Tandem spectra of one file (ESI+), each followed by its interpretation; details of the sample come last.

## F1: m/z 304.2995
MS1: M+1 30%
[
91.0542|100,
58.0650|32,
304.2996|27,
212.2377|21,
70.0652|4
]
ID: Benzododecinium, CCCCCCCCCCCC[N+](C)(C)Cc1ccccc1 or a close isomer (C21H38N, [M]+). Class: Benzene and substituted derivatives. Observed at 17.1 min. CE 50.
Candidates for C21H38N [M]+, with the chance of each: Benzododecinium, CCCCCCCCCCCC[N+](C)(C)Cc1ccccc1 0.97; none of these 0.03
Fragment ions: 58.0650: C3H8N+; 70.0652: C4H8N+; 91.0542: C7H7+; 212.2377: C14H30N+; 304.2996: C21H38N+ (precursor)

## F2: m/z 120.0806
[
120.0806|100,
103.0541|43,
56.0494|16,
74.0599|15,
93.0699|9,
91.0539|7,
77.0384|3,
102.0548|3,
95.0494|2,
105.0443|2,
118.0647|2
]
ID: The ion is C8H10N+. May be an in-source fragment. Observed at 17.1 min. CE 50.
Fragment ions: 56.0494: C3H6N+; 77.0384: C6H5+; 91.0539: C7H7+; 93.0699: C7H9+; 103.0541: C8H7+; 120.0806: C8H10N+ (precursor)

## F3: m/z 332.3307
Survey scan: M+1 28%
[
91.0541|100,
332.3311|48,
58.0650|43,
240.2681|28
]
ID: Benzyl-dimethyl-tetradecylammonium, CCCCCCCCCCCCCC[N+](C)(C)Cc1ccccc1 or a close isomer (C23H42N, [M]+). Class: Benzene and substituted derivatives. Observed at 17.1 min. CE 50.
Candidates for C23H42N [M]+, with the chance of each: Benzyl-dimethyl-tetradecylammonium, CCCCCCCCCCCCCC[N+](C)(C)Cc1ccccc1 0.96; none of these 0.04
Fragment ions: 58.0650: C3H8N+; 91.0541: C7H7+; 240.2681: C16H34N+; 332.3311: C23H42N+ (precursor)

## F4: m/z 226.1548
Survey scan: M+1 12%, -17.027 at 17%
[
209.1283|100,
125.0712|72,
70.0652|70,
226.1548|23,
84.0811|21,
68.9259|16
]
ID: C11H20N3O2+; most likely C11H19N3O2 as [M+H]+. No structure assigned. Observed at 17.1 min. CE 50.
Candidates for C11H19N3O2 [M+H]+, with the chance of each: NCCCCC1NC(=O)C2CCCN2C1=O 0.30; none of these 0.70
Fragment ions: 70.0652: C4H8N+; 84.0811: C5H10N+; 125.0712: C6H9N2O+; 209.1283: C11H17N2O2+; 226.1548: C11H20N3O2+ (precursor)

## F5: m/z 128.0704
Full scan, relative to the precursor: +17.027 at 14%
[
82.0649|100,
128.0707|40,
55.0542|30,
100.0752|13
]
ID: The ion is C6H10NO2+. Observed at 17.1 min. CE 50.
Candidates, with the chance of each: O=C(O)C1=NCCCC1 as [M+H]+ 0.31; Isoguvacine, O=C(O)C1=CCNCC1 as [M+H]+ 0.07; O=C(O)C1CCC(O)CN1 as [M+H-H2O]+ 0.04; 4-Methylene-proline, C=C1CNC(C(=O)O)C1 as [M+H]+ 0.04; none of these 0.54
Fragment ions: 55.0542: C4H7+; 82.0649: C5H8N+; 100.0752: C5H10NO+; 128.0707: C6H10NO2+ (precursor)

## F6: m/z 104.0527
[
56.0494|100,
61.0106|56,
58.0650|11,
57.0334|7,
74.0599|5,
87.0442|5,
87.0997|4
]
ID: The ion is C4H10NS+. May be an in-source fragment. Observed at 17.1 min. CE 50.
Fragment ions: 56.0494: C3H6N+; 58.0650: C3H8N+; 61.0106: C2H5S+

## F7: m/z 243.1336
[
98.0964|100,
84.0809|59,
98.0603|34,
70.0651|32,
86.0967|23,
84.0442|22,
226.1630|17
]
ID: The ion is C11H19N2O4+. Observed at 17.1 min. CE 50.
Fragment ions: 70.0651: C4H8N+; 84.0442: C4H6NO+; 84.0809: C5H10N+; 86.0967: C5H12N+; 98.0603: C5H8NO+; 98.0964: C6H12N+

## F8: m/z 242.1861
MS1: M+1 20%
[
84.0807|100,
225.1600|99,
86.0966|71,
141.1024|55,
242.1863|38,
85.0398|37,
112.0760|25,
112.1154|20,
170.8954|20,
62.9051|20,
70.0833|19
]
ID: C12H24N3O2+; most likely C12H23N3O2 as [M+H]+. No structure assigned. Observed at 17.1 min. CE 50.
Candidates for C12H23N3O2 [M+H]+, with the chance of each: 3-(4-aminobutyl)-6-(2-methylpropyl)piperazine-2,5-dione, CC(C)CC1NC(=O)C(CCCCN)NC1=O 0.34; 3-(4-aminobutyl)-6-[(2S)-butan-2-yl]piperazine-2,5-dione, CCC(C)C1NC(=O)C(CCCCN)NC1=O (in silico) 0.12; none of these 0.54
Fragment ions: 84.0807: C5H10N+; 85.0398: C3H5N2O+; 86.0966: C5H12N+; 112.0760: C6H10NO+; 141.1024: C7H13N2O+; 225.1600: C12H21N2O2+; 242.1863: C12H24N3O2+ (precursor)

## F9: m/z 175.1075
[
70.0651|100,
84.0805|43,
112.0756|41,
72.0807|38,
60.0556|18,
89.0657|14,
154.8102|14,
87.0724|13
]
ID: The ion is C7H15N2O3+. Observed at 17.1 min. CE 50.
Candidates for C7H14N2O3 [M+H]+, with the chance of each: N-epsilon-Formyl-L-lysine, NC(CCCCNC=O)C(=O)O 0.19; none of these 0.81
Fragment ions: 70.0651: C4H8N+; 72.0807: C4H10N+; 84.0805: C5H10N+; 112.0756: C6H10NO+

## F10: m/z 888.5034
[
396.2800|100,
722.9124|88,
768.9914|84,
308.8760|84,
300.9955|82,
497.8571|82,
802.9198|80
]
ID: No annotation. Observed at 17.1 min. CE 50.

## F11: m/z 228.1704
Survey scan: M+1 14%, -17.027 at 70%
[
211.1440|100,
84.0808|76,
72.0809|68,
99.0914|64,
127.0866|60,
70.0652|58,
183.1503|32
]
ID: The ion is C11H22N3O2+. Observed at 17.1 min. CE 50.
Fragment ions: 70.0652: C4H8N+; 72.0809: C4H10N+; 84.0808: C5H10N+; 99.0914: C5H11N2+; 127.0866: C6H11N2O+; 211.1440: C11H19N2O2+

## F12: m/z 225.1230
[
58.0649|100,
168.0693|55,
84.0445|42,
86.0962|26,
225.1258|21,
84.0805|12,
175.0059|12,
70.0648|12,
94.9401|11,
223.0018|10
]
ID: The ion is C11H17N2O3+. Observed at 17.1 min. CE 50.
Fragment ions: 58.0649: C3H8N+; 70.0648: C4H8N+; 84.0445: C4H6NO+; 84.0805: C5H10N+; 86.0962: C5H12N+; 225.1258: C11H17N2O3+ (precursor)

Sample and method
Species: Escherichia coli
Acquired on: Thermo Orbitrap Exploris 240
Material: culture supernatant
Strain: clinical isolate
Dose: 4x MIC
Time: 2 h
Study: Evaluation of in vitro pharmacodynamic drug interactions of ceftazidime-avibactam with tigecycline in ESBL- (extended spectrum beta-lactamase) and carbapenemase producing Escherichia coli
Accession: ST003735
